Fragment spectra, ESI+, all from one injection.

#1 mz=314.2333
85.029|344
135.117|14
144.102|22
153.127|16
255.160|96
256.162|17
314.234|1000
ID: CAR 10:1, C17H31NO4, [M+H]+; acylcarnitine by its class-specific fragments. Retention time: 311 s.
Annotated peaks: 85.029 C4H5O2+ | 144.102 C7H14NO2+ | 153.127 C10H17O+ | 255.160 C14H23O4+ | 314.234 precursor

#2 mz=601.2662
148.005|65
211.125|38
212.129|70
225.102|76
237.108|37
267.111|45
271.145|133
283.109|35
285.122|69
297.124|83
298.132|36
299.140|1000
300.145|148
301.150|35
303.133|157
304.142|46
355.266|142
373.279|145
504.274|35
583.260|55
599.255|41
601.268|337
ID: C33H37N4O7+; most likely C33H36N4O7 as [M+H]+. No structure assigned. Likely class: Tetrapyrroles and derivatives. (p = 0.91). Retention time: 312 s.
Candidates for C33H36N4O7 [M+H]+, with the chance of each: C=CC1=C(C)C(=Cc2[nH]c(Cc3[nH]c(C=C4NC(=O)C(C)=C4C=C)c(C)c3CCC(=O)O)c(CCC(=O)O)c2C)[NH+]([O-])C1=O (0.10) | C=CC1=C(C)C(=Cc2[nH]c(Cc3[nH]c(C=C4NC(=O)C(C)=C4C4CO4)c(C)c3CCC(=O)O)c(CCC(=O)O)c2C)NC1=O (in silico) (0.05) | other (0.85)
Annotated peaks: 212.129 C11H18NO3+ | 225.102 C14H13N2O+ | 267.111 C11H15N4O4+ | 271.145 C16H19N2O2+ | 297.124 C17H17N2O3+ | 299.140 C17H19N2O3+ | 304.142 C13H22NO7+ | 583.260 C33H35N4O6+ | 601.268 precursor

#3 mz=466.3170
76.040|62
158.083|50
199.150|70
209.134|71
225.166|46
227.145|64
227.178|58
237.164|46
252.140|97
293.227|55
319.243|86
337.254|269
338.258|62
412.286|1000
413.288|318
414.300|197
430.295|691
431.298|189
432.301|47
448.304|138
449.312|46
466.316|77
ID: C26H43NO6, seen as [M+H]+. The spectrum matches glycocholic acid, C1CC(C(C)CCC(=O)NCC(=O)O)C2(C)C(O)CC3C(C(O)CC4CC(O)CCC43C)C12 (MSI level 2). A positional isomer or stereoisomer could give the same spectrum. Retention time: 331 s.
Annotated peaks: 199.150 C15H19+ | 209.134 C16H17+ | 225.166 C17H21+ | 227.145 C16H19O+ | 319.243 C24H31+ | 337.254 C24H33O+ | 412.286 C26H38NO3+ | 430.295 C26H40NO4+ | 466.316 precursor

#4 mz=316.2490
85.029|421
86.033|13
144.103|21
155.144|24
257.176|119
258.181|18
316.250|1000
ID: CAR 10:0, C17H33NO4, [M+H]+; acylcarnitine by its class-specific fragments. The spectrum gives chain length, not branching or attachment site. Retention time: 336 s.
Annotated peaks: 85.029 C4H5O2+ | 144.103 C7H14NO2+ | 155.144 C10H19O+ | 257.176 C14H25O4+ | 316.250 precursor

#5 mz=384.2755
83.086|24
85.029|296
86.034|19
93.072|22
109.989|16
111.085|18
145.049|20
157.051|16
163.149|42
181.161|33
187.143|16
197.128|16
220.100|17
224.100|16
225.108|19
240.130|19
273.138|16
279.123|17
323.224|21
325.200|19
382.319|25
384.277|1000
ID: The ion is C21H38NO5+. Likely class: Fatty Acyls. (p = 0.95). Retention time: 343 s.
Annotated peaks: 83.086 C6H11+ | 85.029 C4H5O2+ | 109.989 C4NO3+ | 145.049 C6H9O4+ | 157.051 C7H9O4+ | 163.149 C12H19+ | 323.224 C19H31O4+ | 384.277 precursor

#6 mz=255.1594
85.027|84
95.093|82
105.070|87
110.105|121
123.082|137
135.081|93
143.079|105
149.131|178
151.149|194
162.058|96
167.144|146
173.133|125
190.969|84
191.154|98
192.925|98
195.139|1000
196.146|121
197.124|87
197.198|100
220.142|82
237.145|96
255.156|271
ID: The ion is C14H23O4+. (p = 0.94). Retention time: 346 s.
Annotated peaks: 105.070 C8H9+ | 135.081 C9H11O+ | 151.149 C11H19+ | 167.144 C11H19O+ | 173.133 C13H17+ | 195.139 C12H19O2+

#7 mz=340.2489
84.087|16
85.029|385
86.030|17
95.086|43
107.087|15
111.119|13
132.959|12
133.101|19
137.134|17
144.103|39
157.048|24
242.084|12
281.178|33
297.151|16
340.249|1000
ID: acylcarnitine; CAR 12:2; C19H33NO4; [M+H]+. Double-bond position and branching are not determined. Retention time: 347 s.
Annotated peaks: 85.029 C4H5O2+ | 95.086 C7H11+ | 133.101 C10H13+ | 144.103 C7H14NO2+ | 340.249 precursor

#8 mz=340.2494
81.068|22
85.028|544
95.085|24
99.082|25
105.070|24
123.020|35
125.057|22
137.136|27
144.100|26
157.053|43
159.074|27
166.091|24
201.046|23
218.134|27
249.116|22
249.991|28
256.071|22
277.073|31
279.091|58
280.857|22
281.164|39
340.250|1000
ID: The ion is C19H34NO4+. Likely class: Fatty Acyls. (p = 0.93). Retention time: 348 s.
Annotated peaks: 85.028 C4H5O2+ | 95.085 C7H11+ | 105.070 C8H9+ | 340.250 precursor

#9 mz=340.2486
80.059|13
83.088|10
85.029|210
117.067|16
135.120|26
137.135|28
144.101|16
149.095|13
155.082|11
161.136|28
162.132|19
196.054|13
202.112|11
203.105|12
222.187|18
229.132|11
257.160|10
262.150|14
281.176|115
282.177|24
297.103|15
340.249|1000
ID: The ion is C19H34NO4+. Likely class: Fatty Acyls. (p = 0.94). Retention time: 351 s.
Annotated peaks: 85.029 C4H5O2+ | 222.187 C14H24NO+ | 281.176 C16H25O4+ | 340.249 precursor

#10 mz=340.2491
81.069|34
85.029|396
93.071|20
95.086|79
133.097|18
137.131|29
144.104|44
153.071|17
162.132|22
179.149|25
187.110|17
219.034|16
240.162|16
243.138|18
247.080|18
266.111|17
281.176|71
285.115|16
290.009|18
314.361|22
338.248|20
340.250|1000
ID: CAR 12:2, C19H33NO4, [M+H]+; acylcarnitine by its class-specific fragments. Retention time: 352 s.
Annotated peaks: 85.029 C4H5O2+ | 93.071 C7H9+ | 95.086 C7H11+ | 153.071 C12H9+ | 240.162 C13H22NO3+ | 281.176 C16H25O4+ | 340.250 precursor

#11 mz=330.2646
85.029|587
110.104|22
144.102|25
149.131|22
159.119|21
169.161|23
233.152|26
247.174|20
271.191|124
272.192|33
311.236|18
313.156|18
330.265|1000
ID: Fragments are those of a acylcarnitine. Mass fits CAR 11:0, C18H35NO4, as [M+H]+. Retention time: 353 s.
Annotated peaks: 85.029 C4H5O2+ | 144.102 C7H14NO2+ | 271.191 C15H27O4+ | 330.265 precursor

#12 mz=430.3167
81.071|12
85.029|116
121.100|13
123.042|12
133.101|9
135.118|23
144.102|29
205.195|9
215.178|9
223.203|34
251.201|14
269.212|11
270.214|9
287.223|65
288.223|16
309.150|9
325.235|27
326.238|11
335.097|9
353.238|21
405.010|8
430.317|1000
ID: CAR 16:1;O2, C23H43NO6, [M+H]+; acylcarnitine by its class-specific fragments. The places of the oxygens and of any double bond are not determined. Retention time: 361 s.
Annotated peaks: 81.071 C6H9+ | 85.029 C4H5O2+ | 133.101 C10H13+ | 135.118 C10H15+ | 144.102 C7H14NO2+ | 205.195 C15H25+ | 251.201 C16H27O2+ | 269.212 C16H29O3+ | 287.223 C16H31O4+ | 430.317 precursor

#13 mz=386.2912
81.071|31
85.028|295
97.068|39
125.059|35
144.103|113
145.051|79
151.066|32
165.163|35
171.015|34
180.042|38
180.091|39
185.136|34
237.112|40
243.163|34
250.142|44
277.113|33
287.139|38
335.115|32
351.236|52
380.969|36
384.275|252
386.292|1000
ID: Level 3: CAR 14:1;O | C21H39NO5 | [M+H]+. Retention time: 362 s.
Annotated peaks: 81.071 C6H9+ | 85.028 C4H5O2+ | 144.103 C7H14NO2+ | 386.292 precursor

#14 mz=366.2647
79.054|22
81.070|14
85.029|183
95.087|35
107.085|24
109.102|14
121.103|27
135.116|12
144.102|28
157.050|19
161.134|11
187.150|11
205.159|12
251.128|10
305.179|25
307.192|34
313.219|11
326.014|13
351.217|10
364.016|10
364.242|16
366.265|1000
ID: Lipid: CAR 14:3 (C21H35NO4, [M+H]+). The chain is known only by its carbons and double bonds. Retention time: 363 s.
Annotated peaks: 79.054 C6H7+ | 81.070 C6H9+ | 85.029 C4H5O2+ | 95.087 C7H11+ | 109.102 C8H13+ | 135.116 C10H15+ | 144.102 C7H14NO2+ | 157.050 C7H9O4+ | 161.134 C12H17+ | 187.150 C14H19+ | 205.159 C14H21O+ | 251.128 C14H19O4+ | 307.192 C18H27O4+ | 313.219 C21H29O2+ | 366.265 precursor

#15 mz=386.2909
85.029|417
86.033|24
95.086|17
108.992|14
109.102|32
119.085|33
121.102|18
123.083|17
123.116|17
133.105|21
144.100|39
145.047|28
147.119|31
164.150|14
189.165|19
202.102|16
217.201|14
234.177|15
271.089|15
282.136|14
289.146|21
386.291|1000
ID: The ion is C21H40NO5+. Likely class: Fatty Acyls. (p = 0.94). Retention time: 368 s.
Annotated peaks: 85.029 C4H5O2+ | 95.086 C7H11+ | 109.102 C8H13+ | 119.085 C9H11+ | 121.102 C9H13+ | 189.165 C14H21+ | 386.291 precursor

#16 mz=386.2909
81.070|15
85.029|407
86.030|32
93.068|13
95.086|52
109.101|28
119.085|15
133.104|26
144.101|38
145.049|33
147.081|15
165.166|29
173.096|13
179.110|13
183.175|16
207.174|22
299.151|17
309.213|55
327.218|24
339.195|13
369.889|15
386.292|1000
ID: The ion is C21H40NO5+. (p = 1.00). Retention time: 369 s.
Annotated peaks: 85.029 C4H5O2+ | 95.086 C7H11+ | 109.101 C8H13+ | 145.049 C6H9O4+ | 183.175 C12H23O+ | 327.218 C18H31O5+ | 386.292 precursor

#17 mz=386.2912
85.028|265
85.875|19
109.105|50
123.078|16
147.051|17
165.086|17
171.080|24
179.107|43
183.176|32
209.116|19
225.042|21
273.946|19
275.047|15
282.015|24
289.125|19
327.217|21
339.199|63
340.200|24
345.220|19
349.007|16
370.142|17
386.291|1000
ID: The ion is C21H40NO5+. Likely class: Fatty Acyls. (p = 0.98). Retention time: 370 s.
Annotated peaks: 85.028 C4H5O2+ | 179.107 C11H15O2+ | 183.176 C12H23O+ | 327.217 C18H31O5+ | 386.291 precursor

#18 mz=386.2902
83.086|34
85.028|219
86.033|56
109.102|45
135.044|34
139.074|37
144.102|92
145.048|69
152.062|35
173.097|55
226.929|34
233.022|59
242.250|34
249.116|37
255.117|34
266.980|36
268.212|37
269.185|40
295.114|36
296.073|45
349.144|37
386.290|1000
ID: [M+H]+ of CAR 14:1;O, C21H39NO5 (rule-based lipid annotation). Only the carbons, unsaturation and extra oxygens of the chain are known. Retention time: 371 s.
Annotated peaks: 83.086 C6H11+ | 85.028 C4H5O2+ | 109.102 C8H13+ | 135.044 C8H7O2+ | 144.102 C7H14NO2+ | 152.062 C12H8+• | 173.097 C12H13O+ | 242.250 C15H32NO+ | 386.290 precursor

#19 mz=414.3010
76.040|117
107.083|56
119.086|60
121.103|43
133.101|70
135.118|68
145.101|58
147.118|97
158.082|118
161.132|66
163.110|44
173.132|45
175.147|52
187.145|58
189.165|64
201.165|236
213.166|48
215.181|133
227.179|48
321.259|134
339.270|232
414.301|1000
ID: The ion is C26H40NO3+. Likely class: Steroids and steroid derivatives. May be an in-source fragment. (p = 1.00). Retention time: 373 s.
Annotated peaks: 76.040 C2H6NO2+ | 119.086 C9H11+ | 121.103 C9H13+ | 135.118 C10H15+ | 145.101 C11H13+ | 147.118 C11H15+ | 158.082 C7H12NO3+ | 161.132 C12H17+ | 173.132 C13H17+ | 189.165 C14H21+ | 201.165 C15H21+ | 215.181 C16H23+ | 321.259 C24H33+ | 339.270 C24H35O+ | 414.301 precursor

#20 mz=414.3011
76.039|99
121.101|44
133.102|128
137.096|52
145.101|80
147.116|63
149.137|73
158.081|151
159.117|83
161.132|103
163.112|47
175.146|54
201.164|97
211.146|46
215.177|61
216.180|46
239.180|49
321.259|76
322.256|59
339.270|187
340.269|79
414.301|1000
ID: The ion is C26H40NO3+. May be an in-source fragment. (p = 0.98). Retention time: 375 s.
Annotated peaks: 76.039 C2H6NO2+ | 121.101 C9H13+ | 133.102 C10H13+ | 137.096 C9H13O+ | 145.101 C11H13+ | 147.116 C11H15+ | 158.081 C7H12NO3+ | 159.117 C12H15+ | 161.132 C12H17+ | 163.112 C11H15O+ | 201.164 C15H21+ | 239.180 C18H23+ | 321.259 C24H33+ | 322.256 C23H32N+ | 339.270 C24H35O+ | 414.301 precursor

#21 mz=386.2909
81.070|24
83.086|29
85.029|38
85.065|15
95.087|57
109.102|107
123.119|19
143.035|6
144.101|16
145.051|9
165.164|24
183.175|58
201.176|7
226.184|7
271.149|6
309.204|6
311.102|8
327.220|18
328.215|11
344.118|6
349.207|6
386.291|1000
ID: The ion is C21H40NO5+. (p = 1.00). Retention time: 376 s.
Annotated peaks: 81.070 C6H9+ | 83.086 C6H11+ | 85.029 C4H5O2+ | 85.065 C5H9O+ | 95.087 C7H11+ | 109.102 C8H13+ | 143.035 C6H7O4+ | 145.051 C6H9O4+ | 165.164 C12H21+ | 183.175 C12H23O+ | 327.220 C18H31O5+ | 386.291 precursor

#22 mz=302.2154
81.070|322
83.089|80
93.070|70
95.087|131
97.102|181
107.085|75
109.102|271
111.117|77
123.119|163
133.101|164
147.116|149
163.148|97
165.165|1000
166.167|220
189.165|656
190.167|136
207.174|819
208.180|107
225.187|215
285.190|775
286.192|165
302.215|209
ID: The ion is C16H32NO2S+. Likely class: Fatty Acyls. (p = 0.97). Retention time: 378 s.
Annotated peaks: 81.070 C6H9+ | 93.070 C7H9+ | 95.087 C7H11+ | 97.102 C7H13+ | 109.102 C8H13+ | 111.117 C8H15+ | 133.101 C10H13+ | 163.148 C12H19+ | 165.165 C12H21+ | 189.165 C14H21+ | 207.174 C14H23O+ | 225.187 C14H25O2+ | 285.190 C16H29O2S+ | 302.215 precursor

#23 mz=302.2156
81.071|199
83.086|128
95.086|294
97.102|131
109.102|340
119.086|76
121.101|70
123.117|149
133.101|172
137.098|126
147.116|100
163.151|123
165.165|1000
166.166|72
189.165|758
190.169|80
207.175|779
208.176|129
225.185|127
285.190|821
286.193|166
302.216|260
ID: The ion is C16H32NO2S+. (p = 0.97). Retention time: 379 s.
Annotated peaks: 81.071 C6H9+ | 83.086 C6H11+ | 95.086 C7H11+ | 97.102 C7H13+ | 109.102 C8H13+ | 119.086 C9H11+ | 121.101 C9H13+ | 123.117 C9H15+ | 133.101 C10H13+ | 165.165 C12H21+ | 189.165 C14H21+ | 207.175 C14H23O+ | 225.185 C14H25O2+ | 285.190 C16H29O2S+ | 302.216 precursor

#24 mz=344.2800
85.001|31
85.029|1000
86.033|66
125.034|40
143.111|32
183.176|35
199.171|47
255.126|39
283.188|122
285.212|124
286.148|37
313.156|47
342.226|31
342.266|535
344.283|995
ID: The ion is C19H38NO4+. Likely class: Fatty Acyls. (p = 1.00). Retention time: 382 s.
Annotated peaks: 85.029 C4H5O2+ | 199.171 C12H23O2+ | 344.283 precursor

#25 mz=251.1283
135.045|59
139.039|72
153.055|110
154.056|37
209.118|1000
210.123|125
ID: C14H19O4+; most likely C14H18O4 as [M+H]+. No structure assigned. (p = 0.78). Retention time: 383 s.
Annotated peaks: 135.045 C8H7O2+ | 139.039 C7H7O3+ | 153.055 C8H9O3+ | 209.118 C12H17O3+

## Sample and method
Organism or sample type: Homo sapiens
MS platform: maXis 4G
Preparation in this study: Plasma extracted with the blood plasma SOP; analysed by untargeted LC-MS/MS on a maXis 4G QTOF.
Clinical group: healthy
Material: blood plasma
Project: Nobel twin study blood plasma
